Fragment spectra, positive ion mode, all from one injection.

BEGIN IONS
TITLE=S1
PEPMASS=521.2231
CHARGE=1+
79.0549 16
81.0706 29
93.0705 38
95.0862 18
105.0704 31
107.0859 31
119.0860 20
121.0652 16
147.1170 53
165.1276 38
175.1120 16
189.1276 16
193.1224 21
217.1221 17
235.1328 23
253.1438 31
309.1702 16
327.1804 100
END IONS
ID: Ion C23H37O13+, likely [M+H]+ of C23H36O13; structure open. Energy setting: 27.5.
Peak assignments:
327.1804 C17H27O6+
309.1702 C17H25O5+
253.1438 C14H21O4+
235.1328 C14H19O3+
217.1221 C14H17O2+
193.1224 C12H17O2+
189.1276 C13H17O+
175.1120 C12H15O+
165.1276 C11H17O+
147.1170 C11H15+
121.0652 C8H9O+
119.0860 C9H11+
107.0859 C8H11+
105.0704 C8H9+
95.0862 C7H11+
93.0705 C7H9+
81.0706 C6H9+
79.0549 C6H7+

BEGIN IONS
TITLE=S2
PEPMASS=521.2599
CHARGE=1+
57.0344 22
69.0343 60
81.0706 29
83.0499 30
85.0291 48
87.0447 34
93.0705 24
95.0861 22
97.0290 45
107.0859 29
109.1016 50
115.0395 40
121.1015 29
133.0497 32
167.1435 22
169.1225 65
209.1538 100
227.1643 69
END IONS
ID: Ion C24H41O12+, likely [M+H]+ of C24H40O12; structure open. Energy setting: 27.5.
Peak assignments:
227.1643 C13H23O3+
209.1538 C13H21O2+
169.1225 C10H17O2+
167.1435 C11H19O+
133.0497 C5H9O4+
121.1015 C9H13+
115.0395 C5H7O3+
109.1016 C8H13+
107.0859 C8H11+
97.0290 C5H5O2+
95.0861 C7H11+
93.0705 C7H9+
87.0447 C4H7O2+
85.0291 C4H5O2+
83.0499 C5H7O+
81.0706 C6H9+
69.0343 C4H5O+
57.0344 C3H5O+

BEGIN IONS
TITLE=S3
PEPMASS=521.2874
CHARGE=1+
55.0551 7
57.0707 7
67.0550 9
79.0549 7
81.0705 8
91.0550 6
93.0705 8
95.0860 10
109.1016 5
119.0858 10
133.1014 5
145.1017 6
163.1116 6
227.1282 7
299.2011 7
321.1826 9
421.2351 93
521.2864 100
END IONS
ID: Ion C30H42NaO6+, likely [M+Na]+ of C30H42O6; structure open. Energy setting: 27.5.
Peak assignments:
521.2864 precursor
421.2351 C25H34NaO4+
321.1826 C20H26NaO2+
299.2011 C20H27O2+
227.1282 C12H19O4+
163.1116 C11H15O+
145.1017 C11H13+
133.1014 C10H13+
119.0858 C9H11+
109.1016 C8H13+
95.0860 C7H11+
93.0705 C7H9+
91.0550 C7H7+
81.0705 C6H9+
79.0549 C6H7+
67.0550 C5H7+
57.0707 C4H9+
55.0551 C4H7+

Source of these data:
Source given for the study: Solidago canadensis
Acquired on: Q Exactive
Study: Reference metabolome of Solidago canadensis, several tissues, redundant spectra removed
